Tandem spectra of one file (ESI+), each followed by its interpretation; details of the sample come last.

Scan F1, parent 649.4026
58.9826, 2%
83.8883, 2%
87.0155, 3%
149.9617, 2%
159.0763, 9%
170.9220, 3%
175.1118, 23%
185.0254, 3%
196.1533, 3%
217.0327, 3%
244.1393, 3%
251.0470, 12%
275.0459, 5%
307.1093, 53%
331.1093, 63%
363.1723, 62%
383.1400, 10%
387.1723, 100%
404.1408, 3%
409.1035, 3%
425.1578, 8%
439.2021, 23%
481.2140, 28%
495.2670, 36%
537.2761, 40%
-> Unknown. tR 23.4 min.

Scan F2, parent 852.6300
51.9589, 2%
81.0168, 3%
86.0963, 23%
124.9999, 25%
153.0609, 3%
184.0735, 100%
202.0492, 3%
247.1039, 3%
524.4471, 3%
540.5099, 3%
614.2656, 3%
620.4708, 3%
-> No confident match or formula. tR 22.1 min.

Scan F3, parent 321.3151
55.0540, 7% [C4H7+]
57.0697, 8% [C4H9+]
67.0541, 12% [C5H7+]
69.0697, 35% [C5H9+]
71.0854, 10% [C5H11+]
81.0697, 33% [C6H9+]
83.0854, 52% [C6H11+]
85.1011, 8% [C6H13+]
93.0697, 7% [C7H9+]
95.0854, 53% [C7H11+]
97.0647, 11% [C6H9O+]
97.1010, 56% [C7H13+]
99.0804, 6% [C6H11O+]
107.0856, 10% [C8H11+]
109.1011, 37% [C8H13+]
111.0803, 12% [C7H11O+]
111.1167, 31% [C8H15+]
121.1011, 17% [C9H13+]
123.1168, 21% [C9H15+]
125.0963, 6% [C8H13O+]
125.1324, 6% [C9H17+]
135.1170, 24% [C10H15+]
137.1324, 9% [C10H17+]
149.1326, 19% [C11H17+]
151.1481, 6% [C11H19+]
163.1481, 9% [C12H19+]
303.3048, 33% [C22H39+ (H2O lost)]
321.3147, 100% [C22H41O+ precursor]
-> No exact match. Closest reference: FA 18:1 ([M+H-H2O]+ 265.2526), shifted by +56.0626 (+C4H8). (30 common, 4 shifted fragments) That gives C22H41O+. Suggests C4H8 more (longer chain). tR 22.2 min.

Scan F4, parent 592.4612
81.0702, 3%
83.0856, 2%
95.0854, 7% [C7H11+]
97.1016, 3%
105.9961, 2%
109.1008, 6% [C8H13+]
111.1171, 3%
123.1172, 3%
124.0063, 25% [C2H6NO3S+]
240.2330, 2%
252.2686, 11% [C17H34N+]
320.2248, 5% [C16H34NO3S+]
334.2412, 100% [C17H36NO3S+]
352.2520, 12% [C17H38NO4S+]
556.4622, 2%
-> Likely formula C32H65NO6S ([M+H]+, ion C32H66NO6S+). tR 23.1 min.
Ranked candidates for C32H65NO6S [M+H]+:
- CC(C)CCCCCCCCCCCC(O)C(CS(=O)(=O)O)NC(=O)C(O)CCCCCCCCCCC(C)C: 0.23
- CCCCCCCCCCCCCCC(O)C(CS(=O)(=O)O)NC(=O)C(O)CCCCCCCCCCCCC: 0.03
- other: 0.74

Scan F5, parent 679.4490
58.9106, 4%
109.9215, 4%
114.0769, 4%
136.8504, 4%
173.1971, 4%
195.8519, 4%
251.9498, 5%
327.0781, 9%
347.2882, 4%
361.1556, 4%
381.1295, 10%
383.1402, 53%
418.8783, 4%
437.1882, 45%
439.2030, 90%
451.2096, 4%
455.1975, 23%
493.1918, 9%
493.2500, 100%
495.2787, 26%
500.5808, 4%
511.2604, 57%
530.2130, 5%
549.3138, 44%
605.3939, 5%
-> Unknown. tR 23.3 min.

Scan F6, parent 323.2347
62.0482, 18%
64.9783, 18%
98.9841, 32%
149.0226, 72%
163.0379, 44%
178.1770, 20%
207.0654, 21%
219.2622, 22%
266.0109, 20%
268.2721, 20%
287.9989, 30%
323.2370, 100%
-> Unassigned. tR 23.1 min.

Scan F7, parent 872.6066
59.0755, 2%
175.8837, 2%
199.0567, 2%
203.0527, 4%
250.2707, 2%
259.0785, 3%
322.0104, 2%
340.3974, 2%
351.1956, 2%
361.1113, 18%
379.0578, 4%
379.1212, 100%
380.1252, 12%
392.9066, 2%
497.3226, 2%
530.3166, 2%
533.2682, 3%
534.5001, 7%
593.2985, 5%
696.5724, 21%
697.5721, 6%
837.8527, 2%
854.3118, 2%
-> Unassigned. tR 22.1 min.

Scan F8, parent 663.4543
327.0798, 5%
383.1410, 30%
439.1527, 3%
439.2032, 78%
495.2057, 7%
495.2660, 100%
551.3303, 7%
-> Unknown. tR 23.1 min.

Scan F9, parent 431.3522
57.0697, 6% [C4H9+]
71.0853, 7% [C5H11+]
81.0696, 4% [C6H9+]
83.0852, 4%
85.1010, 7% [C6H13+]
95.0856, 4% [C7H11+]
97.1006, 3%
109.1013, 4%
137.0594, 5% [C8H9O2+]
151.0753, 27% [C9H11O2+]
161.0599, 4%
165.0545, 14% [C9H9O3+]
165.0911, 10% [C10H13O2+]
167.0702, 100% [C9H11O3+]
175.0753, 4%
177.0910, 6% [C11H13O2+]
179.0701, 7% [C10H11O3+]
179.1065, 4%
181.0859, 5% [C10H13O3+]
189.0912, 8% [C12H13O2+]
191.1058, 3%
193.0861, 15% [C11H13O3+]
203.1068, 9% [C13H15O2+]
207.1015, 17% [C12H15O3+]
217.1218, 6% [C14H17O2+]
221.1172, 7% [C13H17O3+]
235.1335, 4% [C14H19O3+]
431.3508, 4% [C28H47O3+ precursor]
-> Ion formula C28H47O3+; adduct and structure open. tR 23.4 min.

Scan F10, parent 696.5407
81.0698, 4% [C6H9+]
83.0853, 3%
93.0696, 3%
95.0856, 5% [C7H11+]
107.0852, 3%
109.1007, 3%
121.1008, 3%
123.1162, 2%
135.1170, 3%
252.2327, 10% [C16H30NO+]
252.2684, 14% [C17H34N+]
264.2686, 100% [C18H34N+]
282.2792, 9% [C18H36NO+]
470.4702, 10%
486.4667, 10% [C33H60NO+]
498.4786, 5%
-> hexosylceramide; HexCer 18:1;O2/16:2; C40H73NO8; [M+H]+. tR 22.5 min.

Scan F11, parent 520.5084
236.2375, 4% [C16H30N+]
252.2688, 12% [C17H34N+]
256.2641, 2%
264.2688, 100% [C18H34N+]
265.2722, 11%
282.2793, 14% [C18H36NO+]
-> [M+H-H2O]+ of Cer 18:1;O2/16:0, C34H67NO3 (rule-based lipid annotation). tR 22.6 min.

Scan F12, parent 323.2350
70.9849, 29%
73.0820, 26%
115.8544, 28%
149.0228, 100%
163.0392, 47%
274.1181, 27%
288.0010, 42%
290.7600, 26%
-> Unknown. tR 23.1 min.

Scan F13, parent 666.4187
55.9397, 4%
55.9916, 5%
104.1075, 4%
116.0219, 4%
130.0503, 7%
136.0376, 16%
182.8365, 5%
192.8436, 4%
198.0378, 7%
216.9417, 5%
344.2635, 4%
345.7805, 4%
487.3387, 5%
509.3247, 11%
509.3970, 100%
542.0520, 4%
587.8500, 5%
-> No confident match or formula. tR 22.0 min.

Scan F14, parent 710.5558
67.0543, 2%
81.0696, 4% [C6H9+]
93.0697, 3%
95.0854, 5% [C7H11+]
107.0858, 2%
109.1010, 3%
121.1011, 2%
132.0650, 4%
135.1173, 2%
236.1492, 4% [C10H22NO5+]
249.2220, 3%
252.2688, 12% [C17H34N+]
264.2686, 100% [C18H34N+]
266.2475, 9% [C17H32NO+]
278.2869, 5%
282.2793, 8% [C18H36NO+]
484.5017, 11%
500.4833, 11% [C34H62NO+]
512.4831, 6% [C35H62NO+]
-> Fragments are those of a hexosylceramide. Mass fits HexCer 18:1;O2/17:2, C41H75NO8, as [M+H]+. tR 22.8 min.

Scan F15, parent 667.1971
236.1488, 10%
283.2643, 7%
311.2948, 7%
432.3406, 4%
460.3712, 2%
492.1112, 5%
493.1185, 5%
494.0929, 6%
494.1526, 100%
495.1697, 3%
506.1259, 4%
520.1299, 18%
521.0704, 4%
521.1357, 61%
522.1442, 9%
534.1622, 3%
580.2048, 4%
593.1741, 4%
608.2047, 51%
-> Unknown. tR 22.1 min.

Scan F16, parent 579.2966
320.2260, 2%
327.0786, 2%
407.2228, 11%
421.2388, 21% [C28H29N4+]
422.2469, 24% [C30H32NO+]
435.2553, 4%
449.2769, 2%
450.2778, 6%
475.2134, 4% [C30H27N4O2+]
476.2172, 7%
477.2279, 13% [C30H29N4O2+]
478.2337, 4%
489.2347, 2%
504.2529, 9% [C34H34NO3+ (CH5N3O lost)]
507.2517, 3%
508.2827, 9%
521.2551, 3%
536.2782, 5%
547.2699, 5% [C34H35N4O3+ (CH4O lost)]
549.2516, 3%
564.1632, 5%
564.2020, 8%
564.2732, 100% [C34H36N4O4+•]
-> Likely formula C35H38N4O4 ([M+H]+, ion C35H39N4O4+). tR 22.5 min.
Ranked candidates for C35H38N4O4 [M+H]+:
- CCC1=C(C)C2=NC1=CC1=C(C)C3=C(O)CC(=C4NC(=C(C)C5=NC(=C2)C(C(C)=O)=C5C)C(C)C4CCC(=O)OC)C3=N1: 0.13
- CCC(O)=C1C2=NC(=C1C)C=C1NC(=C3CC(=O)C4=C(C)C(=CC5=NC(=C2)C(C)=C5CC)N=C34)C(CCC(=O)OC)C1C: 0.06
- other: 0.81

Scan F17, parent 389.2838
57.0693, 1% [C4H9+]
69.0697, 20% [C5H9+]
83.0853, 7% [C6H11+]
95.0854, 2% [C7H11+]
105.0697, 2% [C8H9+]
125.1323, 2% [C9H17+]
155.0848, 2% [C12H11+]
157.0999, 1%
181.1011, 3% [C14H13+]
195.1163, 2% [C15H15+]
205.1013, 2% [C16H13+]
207.1160, 2% [C16H15+]
209.1321, 4% [C16H17+]
219.1163, 2% [C17H15+]
221.1325, 4% [C17H17+]
223.1476, 1% [C17H19+]
231.1163, 1%
232.1246, 2%
237.1267, 1% [C17H17O+]
245.1329, 3% [C19H17+]
247.1481, 9% [C19H19+]
248.1187, 1%
249.1276, 12% [C18H17O+]
263.1430, 8% [C19H19O+]
264.1510, 29% [C19H20O+•]
265.1590, 14% [C19H21O+]
384.0036, 1%
389.2843, 100% [C28H37O+ precursor]
-> The ion is best explained as C28H37O+. tR 22.7 min.

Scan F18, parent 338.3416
57.0698, 21% [C4H9+]
69.0698, 56% [C5H9+]
71.0854, 32% [C5H11+]
81.0698, 43% [C6H9+]
83.0854, 84% [C6H11+]
85.1011, 27% [C6H13+]
95.0855, 56% [C7H11+]
97.0647, 28% [C6H9O+]
97.1011, 100% [C7H13+]
100.0756, 37% [C5H10NO+]
107.0855, 26% [C8H11+]
109.1012, 44% [C8H13+]
111.0804, 30% [C7H11O+]
111.1168, 52% [C8H15+]
114.0914, 54% [C6H12NO+]
121.1013, 42% [C9H13+]
123.1169, 27% [C9H15+]
125.0962, 24% [C8H13O+]
128.1072, 33% [C7H14NO+]
135.1170, 57% [C10H15+]
139.1119, 23% [C9H15O+]
142.1228, 20% [C8H16NO+]
149.1327, 43% [C11H17+]
163.1484, 28% [C12H19+]
177.1640, 19% [C13H21+]
303.3050, 38% [C22H39+ (H2O + NH3 lost)]
321.3153, 26% [C22H41O+ (NH3 lost)]
338.3423, 49% [C22H44NO+ precursor]
-> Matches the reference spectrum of FA 22:1 amide: C22H43NO, ion [M+H]+. tR 22.2 min.

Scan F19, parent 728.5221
60.0808, 3%
86.0961, 21% [C5H12N+]
104.1066, 3%
110.0145, 3%
124.9997, 19% [C2H6O4P+]
125.0738, 3%
173.9168, 3%
184.0733, 100% [C5H15NO4P+]
187.2407, 3%
264.2691, 9% [C18H34N+]
296.7359, 3%
328.9117, 3%
330.1344, 3%
343.7656, 3%
394.4701, 3%
439.3741, 3%
493.4154, 3%
511.0471, 4%
535.2333, 3%
550.0371, 3%
-> [M+H]+ of PC 32:3, C40H74NO8P (rule-based lipid annotation). tR 23.2 min.

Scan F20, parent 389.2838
69.0697, 5% [C5H9+]
83.0854, 9% [C6H11+]
95.0854, 7% [C7H11+]
107.0853, 6% [C8H11+]
109.0647, 7% [C7H9O+]
109.1010, 7% [C8H13+]
119.0855, 5% [C9H11+]
123.0805, 8% [C8H11O+]
175.1481, 7% [C13H19+]
181.1014, 11% [C14H13+]
195.1171, 6% [C15H15+]
196.1246, 4% [C15H16+•]
209.1325, 7% [C16H17+]
223.1121, 13% [C16H15O+]
235.1485, 6% [C18H19+]
249.1277, 6% [C18H17O+]
263.1432, 10% [C19H19O+]
263.1792, 5% [C20H23+]
265.1582, 5% [C19H21O+]
275.1435, 7% [C20H19O+]
287.1798, 7% [C22H23+]
290.1674, 4% [C21H22O+•]
291.1739, 6% [C21H23O+ (C7H14 lost)]
301.1953, 7% [C23H25+ (C5H12O lost)]
305.1912, 4%
361.2531, 5% [C26H33O+ (C2H4 lost)]
374.2607, 19% [C27H34O+•]
389.2845, 100% [C28H37O+ precursor]
-> Best ion formula, uncertain: C28H37O+. Another ion of the same compound would help confirm this. tR 22.3 min.

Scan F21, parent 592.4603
69.0698, 3%
81.0696, 5% [C6H9+]
83.0856, 3%
95.0853, 4% [C7H11+]
97.1012, 3%
109.1009, 5% [C8H13+]
123.1168, 4% [C9H15+]
124.0061, 28% [C2H6NO3S+]
143.0704, 3%
240.2322, 3%
252.2687, 10% [C17H34N+]
320.2288, 3%
334.2409, 100% [C17H36NO3S+]
352.2517, 14% [C17H38NO4S+]
556.4574, 3%
-> Likely formula C32H65NO6S ([M+H]+, ion C32H66NO6S+). Class: Fatty Acyls. tR 22.4 min.
Ranked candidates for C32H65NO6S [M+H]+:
- CC(C)CCCCCCCCCCCC(O)C(CS(=O)(=O)O)NC(=O)C(O)CCCCCCCCCCC(C)C: 0.23
- CCCCCCCCCCCCCCC(O)C(CS(=O)(=O)O)NC(=O)C(O)CCCCCCCCCCCCC: 0.03
- other: 0.74

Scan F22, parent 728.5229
86.0963, 16% [C5H12N+]
104.1076, 2%
124.9998, 14% [C2H6O4P+]
184.0733, 100% [C5H15NO4P+]
-> PC 32:3, C40H74NO8P, [M+H]+; phosphatidylcholine by its class-specific fragments. Only the total of carbons and double bonds is known. tR 22.8 min.

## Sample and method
Source given for the study: environmental samples
Mass spectrometer: Q Exactive
Preparation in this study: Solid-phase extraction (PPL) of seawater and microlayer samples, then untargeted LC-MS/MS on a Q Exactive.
Material: total organic matter
Extract: solid-phase extraction (PPL)
Setting: seaspray mesocosm
Dataset: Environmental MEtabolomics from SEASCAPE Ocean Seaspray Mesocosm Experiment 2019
